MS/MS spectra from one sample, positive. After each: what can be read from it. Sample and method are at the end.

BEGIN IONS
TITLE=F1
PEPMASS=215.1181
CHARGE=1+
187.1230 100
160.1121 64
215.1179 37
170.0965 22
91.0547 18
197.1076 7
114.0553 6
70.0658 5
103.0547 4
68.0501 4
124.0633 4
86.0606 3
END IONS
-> The ion is C13H15N2O+. (p = 0.97). Eluted at 1.8 min.
Peak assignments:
  70.0658: C4H8N+
  91.0547: C7H7+
  103.0547: C8H7+
  160.1121: C11H14N+
  170.0965: C12H12N+
  187.1230: C12H15N2+
  197.1076: C13H13N2+
  215.1179: precursor

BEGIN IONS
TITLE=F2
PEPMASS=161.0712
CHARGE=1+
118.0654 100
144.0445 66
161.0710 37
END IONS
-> Likely formula C9H8N2O ([M+H]+, ion C9H9N2O+). (p = 1.00). Eluted at 1.4 min.
Peak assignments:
  118.0654: C8H8N+
  144.0445: C9H6NO+
  161.0710: precursor
Possible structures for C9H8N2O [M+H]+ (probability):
  1H-indole-3-carboxamide, NC(=O)c1c[nH]c2ccccc12 0.19
  other 0.81

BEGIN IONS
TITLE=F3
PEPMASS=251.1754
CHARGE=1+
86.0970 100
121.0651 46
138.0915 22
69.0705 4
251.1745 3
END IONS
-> Likely formula C14H22N2O2 ([M+H]+, ion C14H23N2O2+). Likely class: Carboxylic acids and derivatives. (p = 1.00). Eluted at 1.4 min.
Peak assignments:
  86.0970: C5H12N+
  121.0651: C8H9O+
  138.0915: C8H12NO+
  251.1745: precursor

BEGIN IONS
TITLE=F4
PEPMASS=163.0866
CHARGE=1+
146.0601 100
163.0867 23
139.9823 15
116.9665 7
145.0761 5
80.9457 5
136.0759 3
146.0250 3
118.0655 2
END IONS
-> The ion is C9H11N2O+. (p = 0.99). Eluted at 1.7 min.
Peak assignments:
  145.0761: C9H9N2+
  146.0601: C9H8NO+
  163.0867: precursor

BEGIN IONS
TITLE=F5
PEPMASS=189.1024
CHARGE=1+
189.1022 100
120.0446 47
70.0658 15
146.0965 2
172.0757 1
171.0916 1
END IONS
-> Likely formula C11H12N2O ([M+H]+, ion C11H13N2O+). (p = 0.93). Eluted at 1.7 min.
Peak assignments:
  70.0658: C4H8N+
  120.0446: C7H6NO+
  146.0965: C10H12N+
  189.1022: precursor
Possible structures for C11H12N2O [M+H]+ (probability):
  1,2,3,9-tetrahydropyrrolo[2,1-b]quinazolin-9-ol, OC1c2ccccc2N=C2CCCN21 0.49
  2-propan-2-yl-3H-quinazolin-4-one, CC(C)c1nc2ccccc2c(=O)[nH]1 0.06
  other 0.45

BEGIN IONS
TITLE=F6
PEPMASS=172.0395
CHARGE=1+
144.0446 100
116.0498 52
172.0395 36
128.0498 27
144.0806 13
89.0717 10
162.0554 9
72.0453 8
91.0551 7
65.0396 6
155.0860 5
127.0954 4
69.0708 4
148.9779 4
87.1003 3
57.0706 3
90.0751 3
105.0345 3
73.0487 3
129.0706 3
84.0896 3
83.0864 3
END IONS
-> The ion is C10H6NO2+. (p = 0.98). Eluted at 1.5 min.
Peak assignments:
  116.0498: C8H6N+
  128.0498: C9H6N+
  144.0446: C9H6NO+
  172.0395: precursor

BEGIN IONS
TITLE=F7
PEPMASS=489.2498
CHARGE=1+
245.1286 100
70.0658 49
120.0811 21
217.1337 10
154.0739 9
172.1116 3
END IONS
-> The ion is C28H33N4O4+. (p = 1.00). Eluted at 1.8 min.
Peak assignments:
  70.0658: C4H8N+
  120.0811: C8H10N+
  217.1337: C13H17N2O+
  245.1286: C14H17N2O2+

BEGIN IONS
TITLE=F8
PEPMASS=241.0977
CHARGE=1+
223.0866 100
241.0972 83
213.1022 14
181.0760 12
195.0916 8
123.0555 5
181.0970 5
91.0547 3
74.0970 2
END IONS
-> The ion is C14H13N2O2+. (p = 1.00). Eluted at 1.7 min.
Peak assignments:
  123.0555: C6H7N2O+
  181.0760: C12H9N2+
  195.0916: C13H11N2+
  213.1022: C13H13N2O+
  223.0866: C14H11N2O+
  241.0972: precursor

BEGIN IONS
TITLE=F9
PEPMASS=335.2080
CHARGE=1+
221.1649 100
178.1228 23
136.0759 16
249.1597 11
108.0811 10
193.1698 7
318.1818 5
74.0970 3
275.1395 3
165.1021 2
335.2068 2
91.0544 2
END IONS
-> Ion formula probably C17H27N4O3+. (p = 0.76). Eluted at 1.5 min.
Peak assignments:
  108.0811: C7H10N+
  136.0759: C8H10NO+
  178.1228: C11H16NO+
  193.1698: C12H21N2+
  221.1649: C13H21N2O+
  249.1597: C14H21N2O2+
  318.1818: C17H24N3O3+
  335.2068: precursor

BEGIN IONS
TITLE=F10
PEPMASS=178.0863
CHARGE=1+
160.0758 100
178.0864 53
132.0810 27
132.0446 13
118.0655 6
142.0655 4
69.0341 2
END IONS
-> Likely formula C10H11NO2 ([M+H]+, ion C10H12NO2+). (p = 0.90). Eluted at 1.5 min.
Peak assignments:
  118.0655: C8H8N+
  132.0446: C8H6NO+
  132.0810: C9H10N+
  160.0758: C10H10NO+
  178.0864: precursor
Possible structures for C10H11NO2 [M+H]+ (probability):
  3-(2-hydroxyethyl)-1,3-dihydroindol-2-one, O=C1Nc2ccccc2C1CCO 0.09
  3-hydroxy-1,3,4,5-tetrahydro-1-benzazepin-2-one, O=C1Nc2ccccc2CCC1O 0.08
  3a-Hydroxyfuroindoline, OC12CCOC1Nc1ccccc12 0.04
  CC1c2ccccc2NC(=O)C1O (in silico) 0.03
  other 0.76

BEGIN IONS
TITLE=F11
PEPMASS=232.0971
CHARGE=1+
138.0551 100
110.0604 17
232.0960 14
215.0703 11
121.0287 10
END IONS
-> The ion is C13H14NO3+. (p = 0.99). Eluted at 1.8 min.
Peak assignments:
  110.0604: C6H8NO+
  121.0287: C7H5O2+
  138.0551: C7H8NO2+
  215.0703: C13H11O3+
  232.0960: precursor

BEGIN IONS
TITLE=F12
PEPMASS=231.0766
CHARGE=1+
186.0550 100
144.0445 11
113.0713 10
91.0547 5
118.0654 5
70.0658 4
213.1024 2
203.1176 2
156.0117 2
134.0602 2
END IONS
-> Likely formula C12H10N2O3 ([M+H]+, ion C12H11N2O3+). (p = 0.72). Eluted at 1.7 min.
Peak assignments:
  91.0547: C7H7+
  118.0654: C8H8N+
  144.0445: C9H6NO+
  186.0550: C11H8NO2+

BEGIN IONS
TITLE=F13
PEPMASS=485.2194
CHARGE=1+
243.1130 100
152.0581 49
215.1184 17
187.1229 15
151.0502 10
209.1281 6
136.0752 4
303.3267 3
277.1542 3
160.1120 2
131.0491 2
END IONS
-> The ion is C28H29N4O4+. (p = 0.92). Eluted at 1.5 min.
Peak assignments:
  151.0502: C7H7N2O2+
  152.0581: C7H8N2O2+•
  187.1229: C12H15N2+
  209.1281: C11H17N2O2+
  215.1184: C13H15N2O+
  243.1130: C14H15N2O2+

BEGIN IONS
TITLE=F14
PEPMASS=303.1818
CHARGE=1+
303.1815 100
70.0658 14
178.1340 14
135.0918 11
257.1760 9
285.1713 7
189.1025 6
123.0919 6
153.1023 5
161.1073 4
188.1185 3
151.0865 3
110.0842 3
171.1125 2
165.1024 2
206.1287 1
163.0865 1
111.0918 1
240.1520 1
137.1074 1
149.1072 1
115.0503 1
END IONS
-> The ion is C16H23N4O2+. (p = 0.99). Eluted at 1.6 min.
Peak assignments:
  70.0658: C4H8N+
  111.0918: C6H11N2+
  115.0503: C4H7N2O2+
  123.0919: C7H11N2+
  135.0918: C8H11N2+
  137.1074: C8H13N2+
  149.1072: C9H13N2+
  151.0865: C8H11N2O+
  153.1023: C8H13N2O+
  161.1073: C10H13N2+
  163.0865: C9H11N2O+
  165.1024: C9H13N2O+
  171.1125: C8H15N2O2+
  178.1340: C10H16N3+
  188.1185: C11H14N3+
  189.1025: C11H13N2O+
  206.1287: C11H16N3O+
  257.1760: C15H21N4+
  285.1713: C16H21N4O+
  303.1815: precursor

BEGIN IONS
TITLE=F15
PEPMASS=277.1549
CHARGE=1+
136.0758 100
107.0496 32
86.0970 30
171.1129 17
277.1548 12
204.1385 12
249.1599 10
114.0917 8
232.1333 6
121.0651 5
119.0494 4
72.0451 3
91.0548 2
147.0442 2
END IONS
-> Level 2: Cyclo(Tyr-Leu) | C15H20N2O3 | [M+H]+ | CC(C)CC1NC(=O)C(Cc2ccc(O)cc2)NC1=O A positional isomer or stereoisomer could give the same spectrum. Class: Organic acids and derivatives > Carboxylic acids and derivatives. Eluted at 1.4 min.
Peak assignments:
  72.0451: C3H6NO+
  86.0970: C5H12N+
  91.0548: C7H7+
  107.0496: C7H7O+
  114.0917: C6H12NO+
  119.0494: C8H7O+
  121.0651: C8H9O+
  136.0758: C8H10NO+
  147.0442: C9H7O2+
  171.1129: C8H15N2O2+
  204.1385: C13H18NO+
  232.1333: C14H18NO2+
  249.1599: C14H21N2O2+
  277.1548: precursor

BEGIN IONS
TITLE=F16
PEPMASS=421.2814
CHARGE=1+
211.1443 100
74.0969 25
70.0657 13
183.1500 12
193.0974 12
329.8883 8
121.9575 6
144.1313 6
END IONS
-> The ion is C22H37N4O4+. Likely class: Carboxylic acids and derivatives. (p = 1.00). Eluted at 1.5 min.
Peak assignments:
  70.0657: C4H8N+
  74.0969: C4H12N+
  183.1500: C10H19N2O+
  193.0974: C10H13N2O2+
  211.1443: C11H19N2O2+

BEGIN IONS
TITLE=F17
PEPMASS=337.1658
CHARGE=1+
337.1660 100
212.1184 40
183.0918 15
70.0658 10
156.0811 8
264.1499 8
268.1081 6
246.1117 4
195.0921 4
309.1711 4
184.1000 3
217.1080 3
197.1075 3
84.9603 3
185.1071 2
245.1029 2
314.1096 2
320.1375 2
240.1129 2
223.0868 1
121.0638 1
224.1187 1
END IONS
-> Likely formula C19H20N4O2 ([M+H]+, ion C19H21N4O2+). (p = 0.92). Eluted at 1.6 min.
Peak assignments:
  70.0658: C4H8N+
  156.0811: C11H10N+
  183.0918: C12H11N2+
  185.1071: C12H13N2+
  195.0921: C13H11N2+
  197.1075: C13H13N2+
  212.1184: C13H14N3+
  217.1080: C11H13N4O+
  245.1029: C12H13N4O2+
  246.1117: C12H14N4O2+•
  264.1499: C17H18N3+
  268.1081: C15H14N3O2+
  309.1711: C18H21N4O+
  337.1660: precursor
Possible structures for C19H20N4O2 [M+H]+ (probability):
  O=C1C2Cc3[nH]cnc3C(Cc3ccccc3)N2C(=O)C2CCCN12 (in silico) 0.11
  O=C1NC(Cc2ncn3c2CCc2ccccc2-3)C(=O)N2CCCC12 (in silico) 0.04
  other 0.85

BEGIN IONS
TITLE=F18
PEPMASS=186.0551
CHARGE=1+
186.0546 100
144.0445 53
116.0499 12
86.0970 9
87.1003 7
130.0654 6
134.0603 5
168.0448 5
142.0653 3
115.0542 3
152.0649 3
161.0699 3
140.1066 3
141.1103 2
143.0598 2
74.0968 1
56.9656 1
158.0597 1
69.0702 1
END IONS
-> The ion is C11H8NO2+. (p = 1.00). Eluted at 1.7 min.
Peak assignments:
  115.0542: C9H7+
  116.0499: C8H6N+
  130.0654: C9H8N+
  142.0653: C10H8N+
  144.0445: C9H6NO+
  168.0448: C11H6NO+
  186.0546: precursor

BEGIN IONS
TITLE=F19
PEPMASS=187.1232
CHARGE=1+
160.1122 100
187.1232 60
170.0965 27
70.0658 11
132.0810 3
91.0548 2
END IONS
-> The ion is C12H15N2+. (p = 1.00). Eluted at 1.5 min.
Peak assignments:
  70.0658: C4H8N+
  160.1122: C11H14N+
  170.0965: C12H12N+
  187.1232: precursor

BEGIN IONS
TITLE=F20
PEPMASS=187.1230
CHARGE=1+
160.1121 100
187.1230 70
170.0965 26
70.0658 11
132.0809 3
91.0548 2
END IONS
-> The ion is C12H15N2+. (p = 1.00). Eluted at 1.8 min.
Peak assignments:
  70.0658: C4H8N+
  160.1121: C11H14N+
  170.0965: C12H12N+
  187.1230: precursor

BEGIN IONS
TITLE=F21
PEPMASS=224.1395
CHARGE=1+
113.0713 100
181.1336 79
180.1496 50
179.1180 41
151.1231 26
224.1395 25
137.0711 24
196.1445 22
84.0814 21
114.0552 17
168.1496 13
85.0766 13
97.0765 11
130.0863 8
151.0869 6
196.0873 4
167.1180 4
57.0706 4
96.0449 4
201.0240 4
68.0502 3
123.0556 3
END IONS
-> The ion is C11H18N3O2+. (p = 0.93). Eluted at 1.7 min.
Peak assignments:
  57.0706: C4H9+
  84.0814: C5H10N+
  85.0766: C4H9N2+
  96.0449: C5H6NO+
  97.0765: C5H9N2+
  113.0713: C5H9N2O+
  114.0552: C5H8NO2+
  130.0863: C6H12NO2+
  137.0711: C7H9N2O+
  151.0869: C8H11N2O+
  151.1231: C9H15N2+
  167.1180: C9H15N2O+
  168.1496: C9H18N3+
  179.1180: C10H15N2O+
  180.1496: C10H18N3+
  181.1336: C10H17N2O+
  196.1445: C10H18N3O+
  224.1395: precursor

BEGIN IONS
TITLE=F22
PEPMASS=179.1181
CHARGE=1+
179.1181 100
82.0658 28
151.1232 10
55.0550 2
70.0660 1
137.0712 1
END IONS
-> The ion is C10H15N2O+. (p = 0.99). Eluted at 1.4 min.
Peak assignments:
  55.0550: C4H7+
  82.0658: C5H8N+
  151.1232: C9H15N2+
  179.1181: precursor

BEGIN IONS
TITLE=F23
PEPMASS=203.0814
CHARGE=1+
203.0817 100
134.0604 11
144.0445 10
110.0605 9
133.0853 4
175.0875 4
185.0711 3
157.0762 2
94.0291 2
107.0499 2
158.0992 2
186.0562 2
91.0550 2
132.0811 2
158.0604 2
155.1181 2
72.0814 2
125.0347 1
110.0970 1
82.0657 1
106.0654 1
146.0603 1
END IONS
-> Ion formula probably C11H11N2O2+. (p = 0.81). Eluted at 1.6 min.
Peak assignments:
  82.0657: C5H8N+
  91.0550: C7H7+
  94.0291: C5H4NO+
  106.0654: C7H8N+
  107.0499: C7H7O+
  110.0605: C6H8NO+
  125.0347: C5H5N2O2+
  132.0811: C9H10N+
  134.0604: C8H8NO+
  144.0445: C9H6NO+
  146.0603: C9H8NO+
  157.0762: C10H9N2+
  158.0604: C10H8NO+
  175.0875: C10H11N2O+
  185.0711: C11H9N2O+
  186.0562: C11H8NO2+
  203.0817: precursor

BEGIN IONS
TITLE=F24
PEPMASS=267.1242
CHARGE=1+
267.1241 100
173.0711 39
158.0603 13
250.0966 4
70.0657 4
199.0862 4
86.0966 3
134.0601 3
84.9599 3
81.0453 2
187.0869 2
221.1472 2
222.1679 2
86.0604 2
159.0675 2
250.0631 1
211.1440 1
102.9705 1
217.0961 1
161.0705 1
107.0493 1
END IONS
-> The ion is C15H15N4O+. (p = 0.94). Eluted at 1.5 min.
Peak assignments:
  70.0657: C4H8N+
  81.0453: C4H5N2+
  86.0604: C4H8NO+
  134.0601: C8H8NO+
  158.0603: C10H8NO+
  159.0675: C8H7N4+
  173.0711: C10H9N2O+
  187.0869: C11H11N2O+
  199.0862: C12H11N2O+
  267.1241: precursor
Possible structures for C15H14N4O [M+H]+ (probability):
  2-[2-(1H-imidazol-5-yl)ethyliminomethyl]quinolin-8-ol, Oc1cccc2ccc(C=NCCc3cnc[nH]3)nc12 0.18
  other 0.82

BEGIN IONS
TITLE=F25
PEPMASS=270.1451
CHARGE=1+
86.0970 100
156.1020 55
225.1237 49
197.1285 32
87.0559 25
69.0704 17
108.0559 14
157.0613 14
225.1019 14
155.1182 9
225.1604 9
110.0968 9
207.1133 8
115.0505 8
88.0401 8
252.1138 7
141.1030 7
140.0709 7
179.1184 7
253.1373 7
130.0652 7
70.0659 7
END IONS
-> Ion formula probably C12H20N3O4+. (p = 0.89). Eluted at 1.4 min.
Peak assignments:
  69.0704: C5H9+
  70.0659: C4H8N+
  86.0970: C5H12N+
  87.0559: C3H7N2O+
  88.0401: C3H6NO2+
  108.0559: C5H6N3+
  110.0968: C7H12N+
  115.0505: C4H7N2O2+
  130.0652: C9H8N+
  140.0709: C7H10NO2+
  141.1030: C7H13N2O+
  155.1182: C8H15N2O+
  156.1020: C8H14NO2+
  157.0613: C6H9N2O3+
  179.1184: C10H15N2O+
  197.1285: C10H17N2O2+
  207.1133: C11H15N2O2+
  225.1237: C11H17N2O3+

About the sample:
Source: Bacillus subtilis
Treatment: asulam
Study: ChemProp2-Xenobiotic Metabolism
Keywords: xenobiotic, sulfamethoxazole, sulfadimethoxine, asulam
MassIVE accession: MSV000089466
